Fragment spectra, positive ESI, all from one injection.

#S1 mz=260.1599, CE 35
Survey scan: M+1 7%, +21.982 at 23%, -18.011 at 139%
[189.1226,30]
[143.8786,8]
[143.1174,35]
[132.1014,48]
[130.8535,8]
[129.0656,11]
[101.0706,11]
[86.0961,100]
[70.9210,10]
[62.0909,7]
Likely formula C11H21N3O4 ([M+H]+, ion C11H22N3O4+). Likely class: Polypeptides. Estimated probability 0.98. Retention 8.8 min.
Assigned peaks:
189.1226 = C8H17N2O3+ loss of C3H5NO
143.1174 = C7H15N2O+
132.1014 = C6H14NO2+
129.0656 = C5H9N2O2+
101.0706 = C4H9N2O+
86.0961 = C5H12N+
Ranked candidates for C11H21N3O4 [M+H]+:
Ala-Gly-Leu, CC(C)CC(NC(=O)CNC(=O)C(C)N)C(=O)O: 45%
Ala-Gly-Ile, CCC(C)C(NC(=O)CNC(=O)C(C)N)C(=O)O: 7%
not listed: 48%

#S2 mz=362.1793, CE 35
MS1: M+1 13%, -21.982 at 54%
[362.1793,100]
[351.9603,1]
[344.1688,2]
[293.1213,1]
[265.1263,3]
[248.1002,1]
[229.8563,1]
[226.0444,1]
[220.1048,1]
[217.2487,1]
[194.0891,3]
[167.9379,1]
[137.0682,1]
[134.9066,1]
Likely formula C15H25N5O4 ([M+Na]+, ion C15H25N5NaO4+). Likely class: Polypeptides. Another ion of the same compound would help confirm this. Estimated probability 0.93. Retention 9.3 min.
Assigned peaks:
362.1793 = precursor
344.1688 = C15H23N5NaO3+ loss of H2O
293.1213 = C11H18N4NaO4+ loss of C4H7N
265.1263 = C10H18N4NaO3+ loss of C5H7NO
248.1002 = C10H15N3NaO3+
220.1048 = C9H15N3NaO2+
194.0891 = C7H13N3NaO2+
137.0682 = C5H10N2NaO+

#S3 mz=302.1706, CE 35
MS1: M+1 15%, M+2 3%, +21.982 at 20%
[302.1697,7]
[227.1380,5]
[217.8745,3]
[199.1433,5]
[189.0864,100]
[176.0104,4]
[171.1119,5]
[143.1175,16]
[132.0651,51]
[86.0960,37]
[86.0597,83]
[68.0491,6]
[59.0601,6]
Likely formula C13H23N3O5 ([M+H]+, ion C13H24N3O5+). Estimated probability 0.98. Retention 9.7 min.
Assigned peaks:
302.1697 = precursor
227.1380 = C11H19N2O3+ loss of C2H5NO2
199.1433 = C10H19N2O2+
189.0864 = C7H13N2O4+
171.1119 = C8H15N2O2+
143.1175 = C7H15N2O+
132.0651 = C5H10NO3+
86.0960 = C5H12N+
86.0597 = C4H8NO+
68.0491 = C4H6N+
59.0601 = C2H7N2+
Ranked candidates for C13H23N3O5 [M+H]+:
CCC(C)C(N)C(=O)NCC(=O)N1CC(O)CC1C(=O)O (in silico): 7%
CC(C)CC(N)C(=O)NCC(=O)N1CC(O)CC1C(=O)O (in silico): 7%
not listed: 86%

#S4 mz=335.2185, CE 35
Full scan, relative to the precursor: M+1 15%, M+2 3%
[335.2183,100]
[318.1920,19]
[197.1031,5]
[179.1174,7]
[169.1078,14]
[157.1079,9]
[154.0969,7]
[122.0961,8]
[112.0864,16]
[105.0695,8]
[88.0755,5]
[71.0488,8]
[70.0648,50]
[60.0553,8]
Likely formula C16H26N6O2 ([M+H]+, ion C16H27N6O2+). Likely class: Carboxylic acids and derivatives. Estimated probability 0.99. Retention 9.4 min.
Assigned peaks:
335.2183 = precursor
318.1920 = C16H24N5O2+ loss of NH3
197.1031 = C8H13N4O2+
179.1174 = C10H15N2O+
169.1078 = C7H13N4O+
157.1079 = C6H13N4O+
154.0969 = C7H12N3O+
122.0961 = C8H12N+
112.0864 = C5H10N3+
105.0695 = C8H9+
88.0755 = C4H10NO+
71.0488 = C4H7O+
70.0648 = C4H8N+
Ranked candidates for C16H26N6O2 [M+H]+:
NC(N)=NCCCC(N)C(=O)NCC(=O)NCCc1ccccc1 (in silico): 22%
not listed: 78%

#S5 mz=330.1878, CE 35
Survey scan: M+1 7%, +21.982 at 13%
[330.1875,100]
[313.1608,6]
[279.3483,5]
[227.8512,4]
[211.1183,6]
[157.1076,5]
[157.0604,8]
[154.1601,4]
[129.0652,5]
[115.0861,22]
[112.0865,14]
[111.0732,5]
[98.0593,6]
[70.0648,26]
Likely formula C12H23N7O4 ([M+H]+, ion C12H24N7O4+). Estimated probability 0.96. Retention 9.7 min.
Assigned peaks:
330.1875 = precursor
313.1608 = C12H21N6O4+ loss of NH3
211.1183 = C9H15N4O2+
157.1076 = C6H13N4O+
157.0604 = C6H9N2O3+
129.0652 = C5H9N2O2+
115.0861 = C5H11N2O+
112.0865 = C5H10N3+
98.0593 = C5H8NO+
70.0648 = C4H8N+

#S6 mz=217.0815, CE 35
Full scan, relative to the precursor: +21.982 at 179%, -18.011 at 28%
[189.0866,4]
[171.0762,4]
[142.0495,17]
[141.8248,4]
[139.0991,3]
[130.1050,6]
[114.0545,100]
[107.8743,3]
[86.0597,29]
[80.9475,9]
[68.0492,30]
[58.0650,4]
Likely formula C8H12N2O5 ([M+H]+, ion C8H13N2O5+). Likely class: Carboxylic acids and derivatives. Estimated probability 0.84. Retention 8.7 min.
Assigned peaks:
189.0866 = C7H13N2O4+ loss of CO
171.0762 = C7H11N2O3+ loss of CH2O2
142.0495 = C6H8NO3+ loss of C2H5NO2
114.0545 = C5H8NO2+
86.0597 = C4H8NO+
68.0492 = C4H6N+

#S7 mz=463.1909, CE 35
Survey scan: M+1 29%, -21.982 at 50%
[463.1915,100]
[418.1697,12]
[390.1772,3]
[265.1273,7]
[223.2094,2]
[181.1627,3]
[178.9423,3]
Unassigned. Retention 9.1 min.

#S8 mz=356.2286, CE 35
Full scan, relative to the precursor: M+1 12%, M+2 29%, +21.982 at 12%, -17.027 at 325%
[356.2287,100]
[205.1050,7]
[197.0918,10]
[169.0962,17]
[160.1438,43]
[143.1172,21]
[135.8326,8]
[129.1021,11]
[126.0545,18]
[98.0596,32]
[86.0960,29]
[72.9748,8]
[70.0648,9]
Composition C16H30N5O4+; not identified further. Another ion of the same compound would help confirm this. Estimated probability 0.92. Retention 8.7 min.
Assigned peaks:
356.2287 = precursor
197.0918 = C9H13N2O3+
169.0962 = C8H13N2O2+
160.1438 = C7H18N3O+
143.1172 = C7H15N2O+
129.1021 = C6H13N2O+
126.0545 = C6H8NO2+
98.0596 = C5H8NO+
86.0960 = C5H12N+
70.0648 = C4H8N+

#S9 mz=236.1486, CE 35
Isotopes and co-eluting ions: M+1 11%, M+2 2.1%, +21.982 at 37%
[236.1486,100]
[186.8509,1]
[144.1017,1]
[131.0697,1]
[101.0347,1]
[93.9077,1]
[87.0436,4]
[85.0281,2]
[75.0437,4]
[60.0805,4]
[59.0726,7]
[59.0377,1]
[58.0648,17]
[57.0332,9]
Composition C10H22NO5+; not identified further. Likely class: Carboxylic acids and derivatives. Estimated probability 0.99. Retention 9.6 min.
Assigned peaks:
236.1486 = precursor
144.1017 = C7H14NO2+ loss of C3H8O3
131.0697 = C6H11O3+
87.0436 = C4H7O2+
85.0281 = C4H5O2+
75.0437 = C3H7O2+
60.0805 = C3H10N+
58.0648 = C3H8N+
57.0332 = C3H5O+

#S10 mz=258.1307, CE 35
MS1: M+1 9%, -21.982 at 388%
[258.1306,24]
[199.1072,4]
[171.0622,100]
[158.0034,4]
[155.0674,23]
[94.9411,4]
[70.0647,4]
Composition C10H21NNaO5+; not identified further. Estimated probability 0.94. Retention 9.6 min.
Assigned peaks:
258.1306 = precursor
171.0622 = C6H12NaO4+ loss of C4H9NO
155.0674 = C6H12NaO3+

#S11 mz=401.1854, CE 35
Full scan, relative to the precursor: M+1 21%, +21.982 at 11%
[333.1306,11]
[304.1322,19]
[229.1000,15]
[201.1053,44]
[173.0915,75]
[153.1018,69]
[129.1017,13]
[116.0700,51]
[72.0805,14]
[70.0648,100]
Likely formula C17H28N4O5S ([M+H]+, ion C17H29N4O5S+). Estimated probability 0.91. Retention 9.1 min.
Assigned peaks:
304.1322 = C12H22N3O4S+ loss of C5H7NO
229.1000 = C10H17N2O2S+
201.1053 = C9H17N2OS+
173.0915 = C7H13N2O3+
153.1018 = C8H13N2O+
129.1017 = C6H13N2O+
116.0700 = C5H10NO2+
72.0805 = C4H10N+
70.0648 = C4H8N+
Ranked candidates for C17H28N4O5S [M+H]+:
CSCCC(NC(=O)C1CCCN1)C(=O)NCC(=O)N1CCCC1C(=O)O (in silico): 16%
not listed: 84%

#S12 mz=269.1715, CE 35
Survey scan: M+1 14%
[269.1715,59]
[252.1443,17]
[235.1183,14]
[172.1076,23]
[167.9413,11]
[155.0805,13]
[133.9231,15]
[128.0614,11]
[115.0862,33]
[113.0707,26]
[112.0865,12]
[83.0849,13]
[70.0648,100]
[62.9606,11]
Composition C11H21N6O2+; not identified further. Another ion of the same compound would help confirm this. Estimated probability 0.95. Retention 9.1 min.
Assigned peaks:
269.1715 = precursor
252.1443 = C11H18N5O2+ loss of NH3
172.1076 = C7H14N3O2+ loss of C4H7N3
155.0805 = C7H11N2O2+
115.0862 = C5H11N2O+
113.0707 = C5H9N2O+
112.0865 = C5H10N3+
83.0849 = C6H11+
70.0648 = C4H8N+

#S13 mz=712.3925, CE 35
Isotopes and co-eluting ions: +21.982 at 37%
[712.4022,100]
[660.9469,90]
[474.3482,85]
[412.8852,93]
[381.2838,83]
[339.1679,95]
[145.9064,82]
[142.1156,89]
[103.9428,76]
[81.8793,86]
No confident match or formula. Retention 9.3 min.

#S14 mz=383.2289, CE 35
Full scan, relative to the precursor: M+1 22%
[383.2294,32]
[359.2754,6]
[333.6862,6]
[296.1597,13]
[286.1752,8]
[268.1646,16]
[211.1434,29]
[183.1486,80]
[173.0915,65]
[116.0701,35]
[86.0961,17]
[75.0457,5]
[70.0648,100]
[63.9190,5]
Likely formula C18H30N4O5 ([M+H]+, ion C18H31N4O5+). Likely class: Polypeptides. Estimated probability 0.97. Retention 8.7 min.
Assigned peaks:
383.2294 = precursor
296.1597 = C14H22N3O4+ loss of C4H9NO
286.1752 = C13H24N3O4+ loss of C5H7NO
268.1646 = C13H22N3O3+
211.1434 = C11H19N2O2+
183.1486 = C10H19N2O+
173.0915 = C7H13N2O3+
116.0701 = C5H10NO2+
86.0961 = C5H12N+
70.0648 = C4H8N+
Ranked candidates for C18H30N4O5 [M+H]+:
CCC(C)C(NC(=O)C1CCCN1)C(=O)NCC(=O)N1CCCC1C(=O)O (in silico): 7%
CC(C)CC(NC(=O)C1CCCN1)C(=O)NCC(=O)N1CCCC1C(=O)O (in silico): 6%
not listed: 87%

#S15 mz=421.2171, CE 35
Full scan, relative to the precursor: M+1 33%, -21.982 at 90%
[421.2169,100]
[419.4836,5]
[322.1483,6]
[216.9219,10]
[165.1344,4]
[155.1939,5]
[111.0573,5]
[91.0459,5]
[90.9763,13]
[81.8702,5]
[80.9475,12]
Unknown. Retention 8.9 min.

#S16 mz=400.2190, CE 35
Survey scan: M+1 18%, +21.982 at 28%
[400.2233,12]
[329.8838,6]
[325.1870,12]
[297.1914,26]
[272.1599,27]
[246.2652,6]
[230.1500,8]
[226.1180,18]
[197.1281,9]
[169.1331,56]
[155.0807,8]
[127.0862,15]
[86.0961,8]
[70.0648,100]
Likely formula C17H29N5O6 ([M+H]+, ion C17H30N5O6+). Likely class: Polypeptides. Estimated probability 0.96. Retention 9.5 min.
Assigned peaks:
297.1914 = C14H25N4O3+
272.1599 = C12H22N3O4+
230.1500 = C10H20N3O3+
226.1180 = C10H16N3O3+
197.1281 = C10H17N2O2+
169.1331 = C9H17N2O+
155.0807 = C7H11N2O2+
127.0862 = C6H11N2O+
86.0961 = C5H12N+
70.0648 = C4H8N+
Ranked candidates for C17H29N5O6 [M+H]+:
CC(N)C(=O)NCC(=O)N1CCCC1C(=O)NC(C(=O)NCC(=O)O)C(C)C (in silico): 15%
CC(NC(=O)CN)C(=O)N1CCCC1C(=O)NC(C(=O)NCC(=O)O)C(C)C (in silico): 3%
not listed: 82%

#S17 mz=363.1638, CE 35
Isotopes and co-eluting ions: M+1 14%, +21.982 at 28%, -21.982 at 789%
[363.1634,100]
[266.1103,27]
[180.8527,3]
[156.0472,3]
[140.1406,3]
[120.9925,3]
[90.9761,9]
Likely formula C15H24N4O5 ([M+Na]+, ion C15H24N4NaO5+). Likely class: Polypeptides. Another ion of the same compound would help confirm this. Estimated probability 0.93. Retention 9.9 min.
Assigned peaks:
363.1634 = precursor
266.1103 = C10H17N3NaO4+ loss of C5H7NO

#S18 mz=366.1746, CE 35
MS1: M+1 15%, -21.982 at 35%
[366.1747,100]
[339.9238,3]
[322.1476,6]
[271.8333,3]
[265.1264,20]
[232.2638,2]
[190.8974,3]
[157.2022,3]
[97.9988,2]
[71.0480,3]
No annotation. Retention 9.8 min.

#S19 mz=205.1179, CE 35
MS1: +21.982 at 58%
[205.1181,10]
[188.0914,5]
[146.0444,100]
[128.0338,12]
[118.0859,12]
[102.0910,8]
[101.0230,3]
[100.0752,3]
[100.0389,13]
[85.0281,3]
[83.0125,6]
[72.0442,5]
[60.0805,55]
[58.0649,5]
Composition C8H17N2O4+; not identified further. Estimated probability 0.98. Retention 9.5 min.
Assigned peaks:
205.1181 = precursor
188.0914 = C8H14NO4+ loss of NH3
146.0444 = C5H8NO4+ loss of C3H9N
128.0338 = C5H6NO3+ loss of C3H11NO
118.0859 = C5H12NO2+ loss of C3H5NO2
102.0910 = C5H12NO+
100.0389 = C4H6NO2+
83.0125 = C4H3O2+
72.0442 = C3H6NO+
60.0805 = C3H10N+
58.0649 = C3H8N+

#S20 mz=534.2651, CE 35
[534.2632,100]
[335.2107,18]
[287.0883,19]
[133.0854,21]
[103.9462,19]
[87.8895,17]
Not annotated. Retention 9.9 min.

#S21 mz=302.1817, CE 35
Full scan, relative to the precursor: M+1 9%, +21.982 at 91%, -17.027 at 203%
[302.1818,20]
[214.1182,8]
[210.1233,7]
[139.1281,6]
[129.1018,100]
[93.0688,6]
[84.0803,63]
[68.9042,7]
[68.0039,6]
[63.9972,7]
Composition C12H24N5O4+; not identified further. Another ion of the same compound would help confirm this. Estimated probability 0.96. Retention 9.9 min.
Assigned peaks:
302.1818 = precursor
214.1182 = C9H16N3O3+ loss of C3H8N2O
210.1233 = C10H16N3O2+ loss of C2H8N2O2
129.1018 = C6H13N2O+
93.0688 = C7H9+
84.0803 = C5H10N+

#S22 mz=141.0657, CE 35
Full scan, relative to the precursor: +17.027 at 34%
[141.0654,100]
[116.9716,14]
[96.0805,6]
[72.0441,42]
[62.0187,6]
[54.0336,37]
Likely formula C6H8N2O2 ([M+H]+, ion C6H9N2O2+). Estimated probability 0.95. Retention 9.1 min.
Assigned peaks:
141.0654 = precursor
72.0441 = C3H6NO+ loss of C3H3NO
54.0336 = C3H4N+ loss of C3H5NO2

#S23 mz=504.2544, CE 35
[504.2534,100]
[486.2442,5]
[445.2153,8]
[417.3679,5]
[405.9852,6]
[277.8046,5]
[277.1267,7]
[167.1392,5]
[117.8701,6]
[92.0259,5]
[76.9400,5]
Not annotated. Retention 9.2 min.

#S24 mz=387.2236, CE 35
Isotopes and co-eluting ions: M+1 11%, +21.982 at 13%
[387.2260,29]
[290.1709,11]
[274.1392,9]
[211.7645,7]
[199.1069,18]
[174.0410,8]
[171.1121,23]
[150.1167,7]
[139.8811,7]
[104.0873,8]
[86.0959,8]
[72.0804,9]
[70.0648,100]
Likely formula C17H30N4O6 ([M+H]+, ion C17H31N4O6+). Estimated probability 0.93. Retention 8.8 min.
Assigned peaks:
387.2260 = precursor
274.1392 = C11H20N3O5+
199.1069 = C9H15N2O3+
171.1121 = C8H15N2O2+
86.0959 = C5H12N+
72.0804 = C4H10N+
70.0648 = C4H8N+

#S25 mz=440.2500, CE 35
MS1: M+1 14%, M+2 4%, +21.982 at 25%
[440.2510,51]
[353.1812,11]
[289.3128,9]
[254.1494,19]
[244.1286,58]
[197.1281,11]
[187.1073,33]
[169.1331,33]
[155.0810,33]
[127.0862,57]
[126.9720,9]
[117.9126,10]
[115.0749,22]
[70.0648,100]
Likely formula C20H33N5O6 ([M+H]+, ion C20H34N5O6+). Likely class: Polypeptides. Estimated probability 0.94. Retention 9.1 min.
Assigned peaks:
440.2510 = precursor
353.1812 = C16H25N4O5+ loss of C4H9NO
254.1494 = C12H20N3O3+
244.1286 = C10H18N3O4+
197.1281 = C10H17N2O2+
187.1073 = C8H15N2O3+
169.1331 = C9H17N2O+
155.0810 = C7H11N2O2+
127.0862 = C6H11N2O+
115.0749 = C6H11O2+
70.0648 = C4H8N+
Ranked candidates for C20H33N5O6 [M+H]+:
CC(NC(=O)C1CCCN1C(=O)CNC(=O)C(NC(=O)C1CCCN1)C(C)C)C(=O)O (in silico): 14%
not listed: 86%

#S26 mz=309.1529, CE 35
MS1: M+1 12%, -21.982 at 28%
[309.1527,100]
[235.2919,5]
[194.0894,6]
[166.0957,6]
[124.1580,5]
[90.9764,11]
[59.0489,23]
No confident match or formula. Retention 9.6 min.

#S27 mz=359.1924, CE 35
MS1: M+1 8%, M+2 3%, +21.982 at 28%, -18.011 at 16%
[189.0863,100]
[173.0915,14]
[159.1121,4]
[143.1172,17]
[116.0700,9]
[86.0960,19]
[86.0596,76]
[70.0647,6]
Likely formula C15H26N4O6 ([M+H]+, ion C15H27N4O6+). Estimated probability 0.98. Retention 10.0 min.
Assigned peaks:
189.0863 = C7H13N2O4+
173.0915 = C7H13N2O3+
159.1121 = C7H15N2O2+
143.1172 = C7H15N2O+
116.0700 = C5H10NO2+
86.0960 = C5H12N+
86.0596 = C4H8NO+
70.0647 = C4H8N+
Ranked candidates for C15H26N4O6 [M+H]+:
CC(C)CC(NC(=O)CN)C(=O)N1CC(O)CC1C(=O)NCC(=O)O (in silico): 10%
CCC(C)C(NC(=O)CN)C(=O)N1CC(O)CC1C(=O)NCC(=O)O (in silico): 4%
not listed: 86%

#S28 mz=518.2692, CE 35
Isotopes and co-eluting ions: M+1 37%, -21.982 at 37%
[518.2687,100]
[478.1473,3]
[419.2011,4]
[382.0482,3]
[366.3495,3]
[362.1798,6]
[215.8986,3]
No confident match or formula. Retention 9.2 min.

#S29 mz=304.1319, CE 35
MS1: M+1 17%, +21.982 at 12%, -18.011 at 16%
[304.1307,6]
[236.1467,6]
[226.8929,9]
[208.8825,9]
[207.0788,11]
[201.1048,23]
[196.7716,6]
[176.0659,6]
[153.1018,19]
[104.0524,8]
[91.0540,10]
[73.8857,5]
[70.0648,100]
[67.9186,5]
Likely formula C12H21N3O4S ([M+H]+, ion C12H22N3O4S+). Likely class: Carboxylic acids and derivatives. Estimated probability 0.95. Retention 8.8 min.
Assigned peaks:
304.1307 = precursor
207.0788 = C7H15N2O3S+ loss of C5H7NO
201.1048 = C9H17N2OS+
176.0659 = C5H10N3O4+
153.1018 = C8H13N2O+
104.0524 = C4H10NS+
91.0540 = C7H7+
70.0648 = C4H8N+
Ranked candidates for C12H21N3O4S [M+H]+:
Pro-Met-Gly, CSCCC(NC(=O)C1CCCN1)C(=O)NCC(=O)O: 50%
not listed: 50%

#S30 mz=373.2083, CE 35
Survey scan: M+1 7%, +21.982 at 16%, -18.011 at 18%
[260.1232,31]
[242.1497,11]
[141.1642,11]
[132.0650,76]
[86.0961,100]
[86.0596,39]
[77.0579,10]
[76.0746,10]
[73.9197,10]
Likely formula C16H28N4O6 ([M+H]+, ion C16H29N4O6+). Estimated probability 0.96. Retention 9.7 min.
Assigned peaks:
260.1232 = C10H18N3O5+
242.1497 = C11H20N3O3+
141.1642 = C10H21+
132.0650 = C5H10NO3+
86.0961 = C5H12N+
86.0596 = C4H8NO+
76.0746 = C3H10NO+
Ranked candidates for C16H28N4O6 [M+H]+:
CC(C)CC(NC(=O)CNC(=O)C(C)N)C(=O)N1CC(O)CC1C(=O)O (in silico): 18%
not listed: 82%

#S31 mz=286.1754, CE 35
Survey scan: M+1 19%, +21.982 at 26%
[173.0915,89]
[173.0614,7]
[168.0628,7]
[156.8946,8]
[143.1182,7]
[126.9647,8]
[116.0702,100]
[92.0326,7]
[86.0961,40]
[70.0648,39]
Likely formula C13H23N3O4 ([M+H]+, ion C13H24N3O4+). Estimated probability 0.95. Retention 9.1 min.
Assigned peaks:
173.0915 = C7H13N2O3+
143.1182 = C7H15N2O+
116.0702 = C5H10NO2+
86.0961 = C5H12N+
70.0648 = C4H8N+
Ranked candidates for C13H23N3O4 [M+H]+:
Leu-Pro-Gly, CC(C)CC(N)C(=O)N1CCCC1C(=O)NCC(=O)O: 30%
Ile-Pro-Gly, CCC(C)C(N)C(=O)N1CCCC1C(=O)NCC(=O)O: 10%
not listed: 60%

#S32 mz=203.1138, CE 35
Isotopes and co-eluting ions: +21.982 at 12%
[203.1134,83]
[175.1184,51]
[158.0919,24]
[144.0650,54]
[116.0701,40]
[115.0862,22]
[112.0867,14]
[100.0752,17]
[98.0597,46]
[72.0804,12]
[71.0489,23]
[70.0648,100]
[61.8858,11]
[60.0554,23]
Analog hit: Arg-C5:0 | CCCCC(=O)NC(CCCNC(=N)N)C(=O)O | [M+H]+ | delta -56.0626 | -C4H8. So [M+H]+ of C7H14N4O3. The link is tentative. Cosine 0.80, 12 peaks. Retention 9.9 min.
Assigned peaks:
203.1134 = precursor
175.1184 = C6H15N4O2+ loss of CO
158.0919 = C6H12N3O2+ loss of CH3NO
144.0650 = C6H10NO3+ loss of CH5N3
116.0701 = C5H10NO2+ loss of C2H5N3O
115.0862 = C5H11N2O+ loss of C2H4N2O2
112.0867 = C5H10N3+ loss of C2H5NO3
100.0752 = C5H10NO+
98.0597 = C5H8NO+
72.0804 = C4H10N+
71.0489 = C4H7O+
70.0648 = C4H8N+

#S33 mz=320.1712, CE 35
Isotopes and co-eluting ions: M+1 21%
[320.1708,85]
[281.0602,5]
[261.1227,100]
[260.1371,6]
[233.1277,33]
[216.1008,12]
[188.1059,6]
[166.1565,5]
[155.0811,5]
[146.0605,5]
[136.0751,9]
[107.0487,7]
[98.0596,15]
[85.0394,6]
Likely formula C15H21N5O3 ([M+H]+, ion C15H22N5O3+). Estimated probability 0.96. Retention 8.7 min.
Assigned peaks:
320.1708 = precursor
261.1227 = C14H17N2O3+ loss of CH5N3
233.1277 = C13H17N2O2+ loss of C2H5N3O
216.1008 = C13H14NO2+
188.1059 = C12H14NO+
155.0811 = C7H11N2O2+
146.0605 = C9H8NO+
136.0751 = C8H10NO+
107.0487 = C7H7O+
98.0596 = C5H8NO+
85.0394 = C3H5N2O+
Ranked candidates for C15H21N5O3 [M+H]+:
N=C(N)NCCCC1NC(=O)C(Cc2ccc(O)cc2)NC1=O: 50%
not listed: 50%

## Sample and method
Species: Homo sapiens
MS platform: Obitrap ID-X Tribrid
Clinical group: deceased body donor
Decomposition stage: Skeletonised
Material: tibial bone
Method: HILIC, positive ESI, metabolomics
Time: 790 days post-mortem
Data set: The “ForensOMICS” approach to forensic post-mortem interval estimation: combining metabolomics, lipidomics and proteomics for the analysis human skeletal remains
